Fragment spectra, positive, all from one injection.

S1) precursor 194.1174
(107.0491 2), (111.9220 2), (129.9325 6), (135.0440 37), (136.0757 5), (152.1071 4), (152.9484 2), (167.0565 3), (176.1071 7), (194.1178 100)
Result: Composition C11H16NO2+; not identified further. Estimated probability 1.00. RT 4.7 min.
Peak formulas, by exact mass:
  107.0491 C7H7O+ (C4H9NO lost)
  135.0440 C8H7O2+ (C3H9N lost)
  136.0757 C8H10NO+ (C3H6O lost)
  152.1071 C9H14NO+ (C2H2O lost)
  176.1071 C11H14NO+ (H2O lost)
  194.1178 precursor

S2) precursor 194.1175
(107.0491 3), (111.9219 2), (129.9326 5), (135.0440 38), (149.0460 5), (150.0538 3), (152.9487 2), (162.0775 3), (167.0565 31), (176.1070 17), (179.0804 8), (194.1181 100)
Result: Likely formula C11H15NO2 ([M+H]+, ion C11H16NO2+). Estimated probability 0.93. RT 4.6 min.
Structure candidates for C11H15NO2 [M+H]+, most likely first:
  1,3-Benzodioxolylbutanamine, CCC(N)Cc1ccc2c(c1)OCO2: 0.09
  CC(N)CCc1ccc2cc1OCO2: 0.04
  something else: 0.87
Peak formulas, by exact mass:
  107.0491 C7H7O+ (C4H9NO lost)
  135.0440 C8H7O2+ (C3H9N lost)
  176.1070 C11H14NO+ (H2O lost)
  194.1181 precursor

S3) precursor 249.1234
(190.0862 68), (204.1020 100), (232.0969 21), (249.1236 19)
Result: Likely formula C13H16N2O3 ([M+H]+, ion C13H17N2O3+). Estimated probability 0.93. RT 4.7 min.
Structure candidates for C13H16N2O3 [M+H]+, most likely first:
  2-(5-methoxy-1,3-dimethyl-2-oxoindol-3-yl)acetamide, COc1ccc2c(c1)C(C)(CC(N)=O)C(=O)N2C: 0.30
  something else: 0.70
Peak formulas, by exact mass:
  190.0862 C11H12NO2+ (C2H5NO lost)
  204.1020 C12H14NO2+ (CH3NO lost)
  232.0969 C13H14NO3+ (NH3 lost)
  249.1236 precursor

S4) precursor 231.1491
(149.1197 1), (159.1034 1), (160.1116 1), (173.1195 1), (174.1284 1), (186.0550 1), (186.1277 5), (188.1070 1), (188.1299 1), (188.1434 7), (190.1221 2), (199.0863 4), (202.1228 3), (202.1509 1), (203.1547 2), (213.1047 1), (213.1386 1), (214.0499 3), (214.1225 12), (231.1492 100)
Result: Composition C14H19N2O+; not identified further. Estimated probability 0.90. RT 5.7 min.
Structure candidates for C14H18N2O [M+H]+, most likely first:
  CCc1cc(C)c2c(c1)C1CNCC1NC2=O: 0.17
  3a,4,4,6-tetramethyl-1,3-dihydroimidazo[1,2-a]indol-2-one, Cc1ccc2c(c1)C(C)(C)C1(C)NC(=O)CN21: 0.04
  something else: 0.79
Peak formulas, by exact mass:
  160.1116 C11H14N+ (C3H5NO lost)
  174.1284 C12H16N+ (C2H3NO lost)
  186.1277 C13H16N+ (CH3NO lost)
  188.1070 C12H14NO+ (C2H5N lost)
  188.1434 C13H18N+ (HNCO lost)
  190.1221 C12H16NO+ (C2H3N lost)
  202.1228 C13H16NO+ (CH3N lost)
  203.1547 C13H19N2+ (CO lost)
  213.1386 C14H17N2+ (H2O lost)
  214.1225 C14H16NO+ (NH3 lost)
  231.1492 precursor

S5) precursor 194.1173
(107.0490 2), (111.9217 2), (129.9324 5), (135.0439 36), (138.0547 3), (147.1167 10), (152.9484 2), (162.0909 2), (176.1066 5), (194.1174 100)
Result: Likely formula C11H15NO2 ([M+H]+, ion C11H16NO2+). Estimated probability 0.83. RT 5.3 min.
Structure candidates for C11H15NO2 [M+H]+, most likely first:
  2-phenyl-2-(propylamino)acetic acid, CCCNC(C(=O)O)c1ccccc1: 0.13
  2-phenyl-2-(trimethylazaniumyl)acetate, C[N+](C)(C)C(C(=O)[O-])c1ccccc1: 0.07
  something else: 0.80
Peak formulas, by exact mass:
  107.0490 C7H7O+ (C4H9NO lost)
  135.0439 C8H7O2+ (C3H9N lost)
  138.0547 C7H8NO2+ (C4H8 lost)
  162.0909 C10H12NO+ (CH4O lost)
  176.1066 C11H14NO+ (H2O lost)
  194.1174 precursor

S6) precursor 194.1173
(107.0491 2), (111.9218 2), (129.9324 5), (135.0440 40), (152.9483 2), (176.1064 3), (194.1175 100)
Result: Composition C11H16NO2+; not identified further. Estimated probability 1.00. RT 5.9 min.
Peak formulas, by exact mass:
  107.0491 C7H7O+ (C4H9NO lost)
  135.0440 C8H7O2+ (C3H9N lost)
  176.1064 C11H14NO+ (H2O lost)
  194.1175 precursor

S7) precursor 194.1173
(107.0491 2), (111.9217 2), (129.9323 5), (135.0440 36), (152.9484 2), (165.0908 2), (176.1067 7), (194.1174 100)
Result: Composition C11H16NO2+; not identified further. Estimated probability 1.00. RT 5.8 min.
Peak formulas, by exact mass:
  107.0491 C7H7O+ (C4H9NO lost)
  135.0440 C8H7O2+ (C3H9N lost)
  165.0908 C10H13O2+ (CH3N lost)
  176.1067 C11H14NO+ (H2O lost)
  194.1174 precursor

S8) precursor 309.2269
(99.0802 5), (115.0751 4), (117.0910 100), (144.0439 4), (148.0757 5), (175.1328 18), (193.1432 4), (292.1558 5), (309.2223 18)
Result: Likely formula C15H32O6 ([M+H]+, ion C15H33O6+). Likely class: Organooxygen compounds. Estimated probability 0.95. RT 5.2 min.
Structure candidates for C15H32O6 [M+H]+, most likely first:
  PPG (5), CC(O)COC(C)COC(C)COC(C)COC(C)CO: 0.19
  OCCCOCCCOCCCOCCCOCCCO: 0.10
  CC(O)COCC(C)OC(C)COCC(C)OC(C)CO: 0.08
  CC(O)COC(C)COCC(C)OCC(C)OCC(C)O: 0.05
  CC(O)COCC(C)OCC(C)OCC(C)OCC(C)O (in silico): 0.03
  something else: 0.55
Peak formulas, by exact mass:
  99.0802 C6H11O+
  115.0751 C6H11O2+
  117.0910 C6H13O2+
  175.1328 C9H19O3+
  193.1432 C9H21O4+

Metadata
Source given for the study: environmental samples
MS platform: Q Exactive
Extract: solid phase extraction (PPL), methanol
Material: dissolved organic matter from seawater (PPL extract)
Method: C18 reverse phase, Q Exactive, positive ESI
Project: Lab ETNP 2017 and 2018
Accession: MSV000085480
